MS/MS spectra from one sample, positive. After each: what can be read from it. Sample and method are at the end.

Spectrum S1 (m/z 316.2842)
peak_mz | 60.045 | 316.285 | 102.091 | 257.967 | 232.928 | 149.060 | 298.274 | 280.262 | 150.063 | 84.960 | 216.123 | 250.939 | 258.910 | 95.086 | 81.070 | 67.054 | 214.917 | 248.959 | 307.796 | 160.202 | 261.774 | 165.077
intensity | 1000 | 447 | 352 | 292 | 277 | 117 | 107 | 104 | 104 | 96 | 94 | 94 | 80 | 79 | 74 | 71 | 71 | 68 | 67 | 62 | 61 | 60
ann | C2H6NO+ | C18H38NO3+ (precursor) | C5H12NO+ | - | - | - | C18H36NO2+ loss of H2O | - | - | - | - | - | - | C7H11+ | C6H9+ | C5H7+ | - | - | - | - | - | -
The ion is C18H38NO3+. Confidence 1.00. Retention time: 344 s.

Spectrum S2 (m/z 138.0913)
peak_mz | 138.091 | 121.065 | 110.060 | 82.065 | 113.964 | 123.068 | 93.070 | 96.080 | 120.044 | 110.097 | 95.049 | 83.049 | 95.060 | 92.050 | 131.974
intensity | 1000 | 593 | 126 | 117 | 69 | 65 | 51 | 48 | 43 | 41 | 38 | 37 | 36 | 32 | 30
ann | C8H12NO+ (precursor) | C8H9O+ loss of NH3 | C6H8NO+ loss of C2H4 | C5H8N+ loss of C3H4O | - | - | C7H9+ loss of CH3NO | C6H10N+ loss of C2H2O | - | C7H12N+ loss of CO | C6H7O+ loss of C2H5N | C5H7O+ loss of C3H5N | - | C6H6N+ loss of C2H6O | -
The ion is C8H12NO+. Confidence 1.00. Retention time: 528 s.

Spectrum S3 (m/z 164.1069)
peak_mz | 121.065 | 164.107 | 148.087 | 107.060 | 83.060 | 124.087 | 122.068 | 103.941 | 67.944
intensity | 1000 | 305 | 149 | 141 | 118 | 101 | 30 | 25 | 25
ann | C8H9O+ loss of C2H5N | C10H14NO+ (precursor) | - | - | - | - | - | - | -
The ion is C10H14NO+. Confidence 0.95. Retention time: 564 s.

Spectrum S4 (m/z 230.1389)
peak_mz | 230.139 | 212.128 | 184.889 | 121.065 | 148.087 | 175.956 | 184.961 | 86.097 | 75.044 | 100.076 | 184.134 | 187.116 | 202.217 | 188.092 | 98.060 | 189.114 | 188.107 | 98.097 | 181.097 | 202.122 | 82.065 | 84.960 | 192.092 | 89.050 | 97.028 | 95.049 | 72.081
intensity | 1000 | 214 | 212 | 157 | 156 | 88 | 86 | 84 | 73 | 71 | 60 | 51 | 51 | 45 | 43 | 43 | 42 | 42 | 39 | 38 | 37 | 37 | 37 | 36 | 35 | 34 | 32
ann | C11H20NO4+ (precursor) | C11H18NO3+ loss of H2O | - | C8H9O+ | - | - | - | C5H12N+ | C3H7O2+ | C5H10NO+ | C10H18NO2+ loss of CH2O2 | - | - | C8H14NO4+ loss of C3H6 | C5H8NO+ | - | - | C6H12N+ | - | - | C5H8N+ | - | - | - | C5H5O2+ | C6H7O+ | C4H10N+
The ion is C11H20NO4+. Confidence 0.93. Retention time: 440 s.

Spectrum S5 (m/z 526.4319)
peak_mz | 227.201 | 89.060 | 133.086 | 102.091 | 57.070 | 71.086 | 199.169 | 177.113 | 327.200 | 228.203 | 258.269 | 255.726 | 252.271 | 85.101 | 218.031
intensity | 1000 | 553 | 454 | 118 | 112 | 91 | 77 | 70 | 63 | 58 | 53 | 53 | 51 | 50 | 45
ann | C14H27O2+ | - | - | - | C4H9+ | C5H11+ | C12H23O2+ | - | C14H31O8+ | - | - | - | - | C6H13+ | -
C27H60NO8+; most likely C27H56O8 as [M+NH4]+. No structure assigned. Confidence 0.91. Retention time: 423 s.
Possible structures for C27H56O8 [M+NH4]+ (probability): 30% CCCCCCCCCCCCCOCCOCCOCCOCCOCCOCCOCCO | 6% CC(C)CCCCCCCCCCOCCOCCOCCOCCOCCOCCOCCO | 64% not listed

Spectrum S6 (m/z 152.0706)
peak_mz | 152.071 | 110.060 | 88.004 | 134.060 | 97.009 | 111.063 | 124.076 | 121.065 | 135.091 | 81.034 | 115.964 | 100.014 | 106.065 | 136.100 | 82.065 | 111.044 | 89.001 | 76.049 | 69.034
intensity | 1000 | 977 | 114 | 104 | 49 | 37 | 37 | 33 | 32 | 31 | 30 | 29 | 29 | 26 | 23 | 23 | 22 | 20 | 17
ann | C8H10NO2+ (precursor) | C6H8NO+ loss of C2H2O | - | C8H8NO+ loss of H2O | - | - | - | - | - | - | - | - | - | - | - | - | - | - | -
The ion is C8H10NO2+. Confidence 1.00. Retention time: 512 s.

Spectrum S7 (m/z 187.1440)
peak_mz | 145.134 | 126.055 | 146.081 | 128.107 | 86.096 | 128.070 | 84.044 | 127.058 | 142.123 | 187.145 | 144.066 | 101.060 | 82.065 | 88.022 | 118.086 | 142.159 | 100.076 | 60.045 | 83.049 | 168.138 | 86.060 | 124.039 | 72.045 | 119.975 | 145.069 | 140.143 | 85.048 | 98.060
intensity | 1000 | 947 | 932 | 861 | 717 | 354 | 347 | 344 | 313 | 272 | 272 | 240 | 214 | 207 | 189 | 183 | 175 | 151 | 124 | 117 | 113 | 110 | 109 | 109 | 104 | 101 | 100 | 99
ann | C7H17N2O+ loss of C2H2O | - | - | C7H14NO+ loss of C2H5NO | C5H12N+ | C6H10NO2+ loss of C3H9N | C4H6NO+ | - | C8H16NO+ loss of CH3NO | C9H19N2O2+ (precursor) | - | C5H9O2+ loss of C4H10N2 | C5H8N+ | - | C5H12NO2+ loss of C4H7N | - | C5H10NO+ loss of C4H9NO | C2H6NO+ | C5H7O+ | - | C4H8NO+ | - | C3H6NO+ | - | - | - | - | C5H8NO+ loss of C4H11NO
C9H19N2O2+; most likely C9H18N2O2 as [M+H]+. No structure assigned. Confidence 0.94. Retention time: 494 s.
Possible structures for C9H18N2O2 [M+H]+ (probability): 23% N-(5-acetamidopentyl)acetamide, CC(=O)NCCCCCNC(C)=O | 77% not listed

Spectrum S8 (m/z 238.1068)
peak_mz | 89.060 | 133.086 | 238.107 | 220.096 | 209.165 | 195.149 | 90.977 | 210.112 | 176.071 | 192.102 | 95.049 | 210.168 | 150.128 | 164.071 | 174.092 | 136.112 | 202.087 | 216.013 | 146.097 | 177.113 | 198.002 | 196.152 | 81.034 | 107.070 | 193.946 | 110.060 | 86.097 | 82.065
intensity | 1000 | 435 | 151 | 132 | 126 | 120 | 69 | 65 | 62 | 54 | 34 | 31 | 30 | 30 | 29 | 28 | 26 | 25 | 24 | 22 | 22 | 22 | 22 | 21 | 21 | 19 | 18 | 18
ann | C4H9O2+ | C6H13O3+ | C12H16NO4+ (precursor) | C12H14NO3+ loss of H2O | - | - | - | C11H16NO3+ loss of CO | C10H10NO2+ loss of C2H6O2 | C11H14NO2+ loss of CH2O2 | - | - | - | - | - | - | - | - | - | - | - | - | - | - | - | - | - | -
The ion is C12H16NO4+. Confidence 1.00. Retention time: 380 s.

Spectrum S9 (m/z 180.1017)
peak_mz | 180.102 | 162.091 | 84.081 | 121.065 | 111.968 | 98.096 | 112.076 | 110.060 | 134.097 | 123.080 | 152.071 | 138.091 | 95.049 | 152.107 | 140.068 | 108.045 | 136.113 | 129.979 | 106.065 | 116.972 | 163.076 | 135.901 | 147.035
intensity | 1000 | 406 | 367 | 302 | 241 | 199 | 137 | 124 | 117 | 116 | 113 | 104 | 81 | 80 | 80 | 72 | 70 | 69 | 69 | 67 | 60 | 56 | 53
ann | C10H14NO2+ (precursor) | C10H12NO+ loss of H2O | C5H10N+ loss of C5H4O2 | C8H9O+ loss of C2H5NO | - | C6H12N+ loss of C4H2O2 | C6H10NO+ loss of C4H4O | C6H8NO+ loss of C4H6O | C9H12N+ loss of CH2O2 | C8H11O+ loss of C2H3NO | C8H10NO2+ loss of C2H4 | C8H12NO+ loss of C2H2O | C6H7O+ loss of C4H7NO | C9H14NO+ loss of CO | - | C6H6NO+ loss of C4H8O | C9H14N+ loss of CO2 | - | C7H8N+ loss of C3H6O2 | - | C10H11O2+ loss of NH3 | - | -
C10H14NO2+; most likely C10H13NO2 as [M+H]+. No structure assigned. Confidence 0.78. Retention time: 520 s.

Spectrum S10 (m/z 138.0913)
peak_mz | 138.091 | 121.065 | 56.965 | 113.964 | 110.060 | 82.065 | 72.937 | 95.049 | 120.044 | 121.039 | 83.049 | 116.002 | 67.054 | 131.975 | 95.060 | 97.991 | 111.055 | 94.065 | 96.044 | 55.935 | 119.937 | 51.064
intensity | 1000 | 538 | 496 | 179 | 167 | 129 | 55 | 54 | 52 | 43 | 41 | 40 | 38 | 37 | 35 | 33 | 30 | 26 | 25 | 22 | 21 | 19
ann | C8H12NO+ (precursor) | C8H9O+ loss of NH3 | - | - | C6H8NO+ loss of C2H4 | C5H8N+ loss of C3H4O | - | C6H7O+ loss of C2H5N | - | - | C5H7O+ loss of C3H5N | - | C5H7+ loss of C3H5NO | - | - | - | - | C6H8N+ loss of C2H4O | C5H6NO+ loss of C3H6 | - | - | -
The ion is C8H12NO+. Confidence 1.00. Retention time: 494 s.
Possible structures for C8H11NO [M+H]+ (probability): 10% Tyramine, NCCc1ccc(O)cc1 | 8% 4-(1-Aminoethyl)phenol, CC(N)c1ccc(O)cc1 | 3% 4-Methoxybenzylamine, COc1ccc(CN)cc1 | 79% not listed

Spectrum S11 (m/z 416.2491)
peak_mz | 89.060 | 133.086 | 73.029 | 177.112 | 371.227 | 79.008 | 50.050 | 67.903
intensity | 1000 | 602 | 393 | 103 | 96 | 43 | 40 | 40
ann | C4H9O2+ | C6H13O3+ | C3H5O2+ | C8H17O4+ | C16H35O9+ loss of CH3NO | - | - | -
C17H38NO10+; most likely C17H34O10 as [M+NH4]+. No structure assigned. Confidence 0.90. Retention time: 536 s.
Possible structures for C17H34O10 [M+NH4]+ (probability): 21% O=COCCOCCOCCOCCOCCOCCOCCOCCO (in silico) | 79% not listed

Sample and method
MS platform: Q Exactive
Study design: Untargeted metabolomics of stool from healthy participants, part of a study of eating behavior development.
Method: C18 RP-UHPLC, Q Exactive, positive mode
Run type: blank
Dataset: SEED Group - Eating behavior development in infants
Tags: Metabolomics
